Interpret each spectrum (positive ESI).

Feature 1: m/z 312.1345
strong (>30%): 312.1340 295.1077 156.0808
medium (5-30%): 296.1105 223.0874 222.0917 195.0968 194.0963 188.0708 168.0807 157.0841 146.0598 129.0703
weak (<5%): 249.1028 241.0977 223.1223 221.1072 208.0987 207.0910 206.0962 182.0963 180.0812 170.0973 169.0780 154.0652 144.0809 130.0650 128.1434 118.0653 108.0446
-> Composition C17H18N3O3+; not identified further. tR 397 s.
Peak formulas, by exact mass: 312.1340 C17H18N3O3+ precursor; 295.1077 C17H15N2O3+ loss of NH3; 249.1028 C16H13N2O+ loss of CH5NO2; 241.0977 C14H13N2O2+ loss of C3H5NO; 223.1223 C15H15N2+ loss of C2H3NO3; 223.0874 C14H11N2O+ loss of C3H7NO2; 222.0917 C15H12NO+ loss of C2H6N2O2; 221.1072 C15H13N2+ loss of C2H5NO3; 208.0987 C11H14NO3+; 207.0910 C14H11N2+; 206.0962 C15H12N+; 194.0963 C14H12N+; 188.0708 C11H10NO2+; 182.0963 C13H12N+; 180.0812 C13H10N+; 170.0973 C12H12N+; 168.0807 C12H10N+; 156.0808 C11H10N+; 154.0652 C11H8N+; 146.0598 C9H8NO+; 144.0809 C10H10N+; 130.0650 C9H8N+; 129.0703 C10H9+; 118.0653 C8H8N+; 108.0446 C6H6NO+

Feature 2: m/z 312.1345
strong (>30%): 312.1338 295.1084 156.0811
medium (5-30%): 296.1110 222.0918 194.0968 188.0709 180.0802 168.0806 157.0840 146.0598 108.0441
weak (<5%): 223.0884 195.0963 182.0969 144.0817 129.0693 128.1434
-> Composition C17H18N3O3+; not identified further. tR 399 s.
Peak formulas, by exact mass: 312.1338 C17H18N3O3+ precursor; 295.1084 C17H15N2O3+ loss of NH3; 223.0884 C14H11N2O+ loss of C3H7NO2; 222.0918 C15H12NO+ loss of C2H6N2O2; 194.0968 C14H12N+; 188.0709 C11H10NO2+; 182.0969 C13H12N+; 180.0802 C13H10N+; 168.0806 C12H10N+; 156.0811 C11H10N+; 146.0598 C9H8NO+; 144.0817 C10H10N+; 129.0693 C10H9+; 108.0441 C6H6NO+

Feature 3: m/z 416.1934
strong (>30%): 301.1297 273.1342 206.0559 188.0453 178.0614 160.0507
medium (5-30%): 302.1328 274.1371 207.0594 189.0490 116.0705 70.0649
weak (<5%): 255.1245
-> Likely formula C20H25N5O5 ([M+H]+, ion C20H26N5O5+). Class: Carboxylic acids and derivatives. tR 399 s.
Peak formulas, by exact mass: 301.1297 C15H17N4O3+; 273.1342 C14H17N4O2+; 206.0559 C9H8N3O3+; 188.0453 C9H6N3O2+; 178.0614 C8H8N3O2+; 160.0507 C8H6N3O+; 116.0705 C5H10NO2+; 70.0649 C4H8N+

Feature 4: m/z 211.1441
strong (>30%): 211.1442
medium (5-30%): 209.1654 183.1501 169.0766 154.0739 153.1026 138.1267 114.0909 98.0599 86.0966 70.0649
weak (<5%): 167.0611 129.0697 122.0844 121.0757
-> Level 3: C11H18N2O2 | [M+H]+ | Cyclo(proline-leucine) or isomer | CC(C)CC1NC(=O)C2CCCN2C1=O. Compound class: Organic acids and derivatives > Carboxylic acids and derivatives. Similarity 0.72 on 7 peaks. tR 411 s.
Peak formulas, by exact mass: 211.1442 C11H19N2O2+ precursor; 183.1501 C10H19N2O+ loss of CO; 154.0739 C7H10N2O2+•; 114.0909 C6H12NO+ loss of C5H7NO; 98.0599 C5H8NO+; 86.0966 C5H12N+; 70.0649 C4H8N+

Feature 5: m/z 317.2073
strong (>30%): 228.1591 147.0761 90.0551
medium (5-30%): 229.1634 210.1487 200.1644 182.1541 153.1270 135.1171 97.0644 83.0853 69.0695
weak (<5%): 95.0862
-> Likely formula C15H28N2O5 ([M+H]+, ion C15H29N2O5+). Class: Carboxylic acids and derivatives. tR 421 s.
Structure candidates for C15H28N2O5 [M+H]+, most likely first: CCCCCCCC(O)CC(=O)NCC(=O)NC(C)C(=O)O (in silico), p=21%; not listed, p=79%
Peak formulas, by exact mass: 228.1591 C12H22NO3+ loss of C3H7NO2; 210.1487 C12H20NO2+; 200.1644 C11H22NO2+; 182.1541 C11H20NO+; 153.1270 C10H17O+; 147.0761 C5H11N2O3+; 135.1171 C10H15+; 97.0644 C6H9O+; 95.0862 C7H11+; 90.0551 C3H8NO2+; 83.0853 C6H11+; 69.0695 C5H9+

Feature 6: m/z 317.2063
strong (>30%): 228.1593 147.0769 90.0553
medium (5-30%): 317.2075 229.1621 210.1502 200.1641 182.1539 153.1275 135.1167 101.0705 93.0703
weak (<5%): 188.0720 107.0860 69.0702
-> Likely formula C15H28N2O5 ([M+H]+, ion C15H29N2O5+). Class: Carboxylic acids and derivatives. tR 422 s.
Structure candidates for C15H28N2O5 [M+H]+, most likely first: CCCCCCCC(O)CC(=O)NCC(=O)NC(C)C(=O)O (in silico), p=21%; not listed, p=79%
Peak formulas, by exact mass: 317.2075 C15H29N2O5+ precursor; 228.1593 C12H22NO3+ loss of C3H7NO2; 210.1502 C12H20NO2+; 200.1641 C11H22NO2+; 182.1539 C11H20NO+; 153.1275 C10H17O+; 147.0769 C5H11N2O3+; 135.1167 C10H15+; 107.0860 C8H11+; 101.0705 C4H9N2O+; 93.0703 C7H9+; 90.0553 C3H8NO2+; 69.0702 C5H9+

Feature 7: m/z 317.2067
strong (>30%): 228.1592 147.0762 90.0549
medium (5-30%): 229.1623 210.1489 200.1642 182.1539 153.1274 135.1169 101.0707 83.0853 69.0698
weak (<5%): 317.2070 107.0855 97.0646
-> Likely formula C15H28N2O5 ([M+H]+, ion C15H29N2O5+). Class: Carboxylic acids and derivatives. tR 435 s.
Structure candidates for C15H28N2O5 [M+H]+, most likely first: CCCCCCCC(O)CC(=O)NCC(=O)NC(C)C(=O)O (in silico), p=21%; not listed, p=79%
Peak formulas, by exact mass: 317.2070 C15H29N2O5+ precursor; 228.1592 C12H22NO3+ loss of C3H7NO2; 210.1489 C12H20NO2+; 200.1642 C11H22NO2+; 182.1539 C11H20NO+; 153.1274 C10H17O+; 147.0762 C5H11N2O3+; 135.1169 C10H15+; 107.0855 C8H11+; 101.0707 C4H9N2O+; 97.0646 C6H9O+; 90.0549 C3H8NO2+; 83.0853 C6H11+; 69.0698 C5H9+

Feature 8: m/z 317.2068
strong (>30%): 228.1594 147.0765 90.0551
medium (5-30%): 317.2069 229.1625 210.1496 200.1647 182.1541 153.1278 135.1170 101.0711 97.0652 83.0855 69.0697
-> Likely formula C15H28N2O5 ([M+H]+, ion C15H29N2O5+). Class: Carboxylic acids and derivatives. tR 438 s.
Structure candidates for C15H28N2O5 [M+H]+, most likely first: CCCCCCCC(O)CC(=O)NCC(=O)NC(C)C(=O)O (in silico), p=21%; not listed, p=79%
Peak formulas, by exact mass: 317.2069 C15H29N2O5+ precursor; 228.1594 C12H22NO3+ loss of C3H7NO2; 210.1496 C12H20NO2+; 200.1647 C11H22NO2+; 182.1541 C11H20NO+; 153.1278 C10H17O+; 147.0765 C5H11N2O3+; 135.1170 C10H15+; 101.0711 C4H9N2O+; 97.0652 C6H9O+; 90.0551 C3H8NO2+; 83.0855 C6H11+; 69.0697 C5H9+

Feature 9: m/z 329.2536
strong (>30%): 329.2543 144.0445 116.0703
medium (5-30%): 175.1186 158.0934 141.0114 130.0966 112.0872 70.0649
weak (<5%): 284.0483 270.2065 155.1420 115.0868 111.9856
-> Likely formula C16H32N4O3 ([M+H]+, ion C16H33N4O3+). Class: Carboxylic acids and derivatives. tR 441 s.
Structure candidates for C16H32N4O3 [M+H]+, most likely first: C10:0 N-Acyl Arginine, CCCCCCCCCC(=O)NC(CCCNC(=N)N)C(=O)O (in silico), p=13%; not listed, p=87%
Peak formulas, by exact mass: 329.2543 C16H33N4O3+ precursor; 270.2065 C15H28NO3+ loss of CH5N3; 175.1186 C6H15N4O2+; 158.0934 C6H12N3O2+; 144.0445 C9H6NO+; 116.0703 C5H10NO2+; 115.0868 C5H11N2O+; 112.0872 C5H10N3+; 70.0649 C4H8N+

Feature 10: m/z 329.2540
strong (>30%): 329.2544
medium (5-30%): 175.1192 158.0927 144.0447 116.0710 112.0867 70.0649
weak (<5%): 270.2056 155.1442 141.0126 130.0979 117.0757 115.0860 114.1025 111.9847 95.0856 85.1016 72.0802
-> Likely formula C16H32N4O3 ([M+H]+, ion C16H33N4O3+). Class: Carboxylic acids and derivatives. tR 443 s.
Peak formulas, by exact mass: 329.2544 C16H33N4O3+ precursor; 175.1192 C6H15N4O2+; 158.0927 C6H12N3O2+; 155.1442 C10H19O+; 144.0447 C9H6NO+; 130.0979 C5H12N3O+; 116.0710 C5H10NO2+; 115.0860 C5H11N2O+; 114.1025 C5H12N3+; 112.0867 C5H10N3+; 95.0856 C7H11+; 85.1016 C6H13+; 72.0802 C4H10N+; 70.0649 C4H8N+

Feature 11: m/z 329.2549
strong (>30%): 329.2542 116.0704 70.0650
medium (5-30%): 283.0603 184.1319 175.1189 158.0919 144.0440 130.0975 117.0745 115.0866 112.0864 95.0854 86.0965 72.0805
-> Likely formula C16H32N4O3 ([M+H]+, ion C16H33N4O3+). Class: Carboxylic acids and derivatives. tR 448 s.
Peak formulas, by exact mass: 329.2542 C16H33N4O3+ precursor; 175.1189 C6H15N4O2+; 158.0919 C6H12N3O2+; 144.0440 C9H6NO+; 130.0975 C5H12N3O+; 116.0704 C5H10NO2+; 115.0866 C5H11N2O+; 112.0864 C5H10N3+; 95.0854 C7H11+; 86.0965 C5H12N+; 72.0805 C4H10N+; 70.0650 C4H8N+

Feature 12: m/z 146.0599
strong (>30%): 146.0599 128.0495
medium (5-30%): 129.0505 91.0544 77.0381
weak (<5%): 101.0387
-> Composition C9H8NO+; not identified further. Class: Isoquinolines and derivatives. tR 449 s.
Peak formulas, by exact mass: 146.0599 C9H8NO+ precursor; 128.0495 C9H6N+ loss of H2O; 101.0387 C8H5+ loss of CH3NO; 91.0544 C7H7+ loss of C2HNO; 77.0381 C6H5+ loss of C3H3NO

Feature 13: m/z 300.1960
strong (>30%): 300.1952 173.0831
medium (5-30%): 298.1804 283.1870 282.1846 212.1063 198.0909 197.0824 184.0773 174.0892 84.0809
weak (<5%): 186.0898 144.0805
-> Likely formula C19H25NO2 ([M+H]+, ion C19H26NO2+). Class: Quinolines and derivatives. tR 450 s.
Structure candidates for C19H25NO2 [M+H]+, most likely first: 1-hydroxy-3-methyl-2-[(E)-non-2-enyl]quinolin-4-one, CCCCCCC=CCc1c(C)c(=O)c2ccccc2n1O, p=29%; 2-[(E)-1-hydroxynon-2-enyl]-3-methyl-1H-quinolin-4-one, CCCCCCC=CC(O)c1[nH]c2ccccc2c(=O)c1C, p=8%; not listed, p=63%
Peak formulas, by exact mass: 300.1952 C19H26NO2+ precursor; 282.1846 C19H24NO+ loss of H2O; 212.1063 C14H14NO+ loss of C5H12O; 198.0909 C13H12NO+; 184.0773 C12H10NO+; 173.0831 C11H11NO+•; 144.0805 C10H10N+; 84.0809 C5H10N+

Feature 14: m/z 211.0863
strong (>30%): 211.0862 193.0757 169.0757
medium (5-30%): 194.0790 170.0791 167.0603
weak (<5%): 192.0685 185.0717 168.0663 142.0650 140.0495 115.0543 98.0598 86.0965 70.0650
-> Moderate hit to 1-acetyl beta carboline, [nH]1c2ccccc2c2ccnc(C(C)=O)c12; C13H10N2O as [M+H]+. The formula is firmer than the structure. Class: Alkaloids and derivatives / Harmala alkaloids. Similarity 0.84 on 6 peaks. tR 455 s.
Peak formulas, by exact mass: 211.0862 C13H11N2O+ precursor; 193.0757 C13H9N2+ loss of H2O; 185.0717 C11H9N2O+ loss of C2H2; 169.0757 C11H9N2+ loss of C2H2O; 167.0603 C11H7N2+ loss of C2H4O

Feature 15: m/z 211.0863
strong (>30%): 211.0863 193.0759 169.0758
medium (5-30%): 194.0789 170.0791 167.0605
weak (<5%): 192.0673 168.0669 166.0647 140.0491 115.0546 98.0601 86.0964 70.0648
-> 1-acetyl beta carboline, C13H10N2O, [M+H]+, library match (level 2). SMILES CC(=O)c1nccc2c1[nH]c1ccccc12. Belongs to Alkaloids and derivatives > Harmala alkaloids. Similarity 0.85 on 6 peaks. tR 457 s.
Peak formulas, by exact mass: 211.0863 C13H11N2O+ precursor; 193.0759 C13H9N2+ loss of H2O; 169.0758 C11H9N2+ loss of C2H2O; 167.0605 C11H7N2+ loss of C2H4O; 166.0647 C12H8N+ loss of CH3NO

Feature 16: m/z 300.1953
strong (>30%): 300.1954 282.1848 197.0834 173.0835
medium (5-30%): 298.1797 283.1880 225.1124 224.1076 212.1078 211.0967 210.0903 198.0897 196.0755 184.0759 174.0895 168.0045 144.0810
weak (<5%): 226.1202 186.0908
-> Likely formula C19H25NO2 ([M+H]+, ion C19H26NO2+). Class: Quinolines and derivatives. tR 468 s.
Structure candidates for C19H25NO2 [M+H]+, most likely first: 1-hydroxy-3-methyl-2-[(E)-non-2-enyl]quinolin-4-one, CCCCCCC=CCc1c(C)c(=O)c2ccccc2n1O, p=30%; 2-[(E)-1-hydroxynon-2-enyl]-3-methyl-1H-quinolin-4-one, CCCCCCC=CC(O)c1[nH]c2ccccc2c(=O)c1C, p=12%; not listed, p=58%
Peak formulas, by exact mass: 300.1954 C19H26NO2+ precursor; 282.1848 C19H24NO+ loss of H2O; 212.1078 C14H14NO+ loss of C5H12O; 197.0834 C13H11NO+•; 186.0908 C12H12NO+; 184.0759 C12H10NO+; 173.0835 C11H11NO+•; 144.0810 C10H10N+

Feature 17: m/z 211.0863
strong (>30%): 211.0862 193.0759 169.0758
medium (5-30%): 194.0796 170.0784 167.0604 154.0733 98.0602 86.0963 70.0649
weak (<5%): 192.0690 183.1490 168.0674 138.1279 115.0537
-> Best structure, with high confidence: 1-acetyl beta carboline, CC(=O)c1nccc2c1[nH]c1ccccc12 (C13H10N2O, [M+H]+). Class: Harmala alkaloids. tR 469 s.
Structure candidates for C13H10N2O [M+H]+, most likely first: 1-acetyl beta carboline, CC(=O)c1nccc2c1[nH]c1ccccc12, p=94%; not listed, p=6%
Peak formulas, by exact mass: 211.0862 C13H11N2O+ precursor; 193.0759 C13H9N2+ loss of H2O; 169.0758 C11H9N2+ loss of C2H2O; 167.0604 C11H7N2+ loss of C2H4O; 115.0537 C9H7+ loss of C4H4N2O

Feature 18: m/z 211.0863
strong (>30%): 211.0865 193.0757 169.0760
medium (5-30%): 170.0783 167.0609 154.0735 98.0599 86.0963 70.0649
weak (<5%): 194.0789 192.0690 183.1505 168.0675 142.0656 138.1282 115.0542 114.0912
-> Best structure, with high confidence: 1-acetyl beta carboline, CC(=O)c1nccc2c1[nH]c1ccccc12 (C13H10N2O, [M+H]+). Class: Harmala alkaloids. tR 471 s.
Structure candidates for C13H10N2O [M+H]+, most likely first: 1-acetyl beta carboline, CC(=O)c1nccc2c1[nH]c1ccccc12, p=93%; not listed, p=7%
Peak formulas, by exact mass: 211.0865 C13H11N2O+ precursor; 193.0757 C13H9N2+ loss of H2O; 169.0760 C11H9N2+ loss of C2H2O; 167.0609 C11H7N2+ loss of C2H4O; 142.0656 C10H8N+ loss of C3H3NO; 115.0542 C9H7+ loss of C4H4N2O

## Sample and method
Organism or sample type: Burkholderia thailandensis
Mass spectrometer: impact II
Study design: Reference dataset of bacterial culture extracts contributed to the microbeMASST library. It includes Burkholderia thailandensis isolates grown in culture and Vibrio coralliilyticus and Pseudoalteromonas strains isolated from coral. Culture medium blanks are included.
Material: bacterial culture extract
Keywords: microbeMAAST, Burkholderia, Virbrio
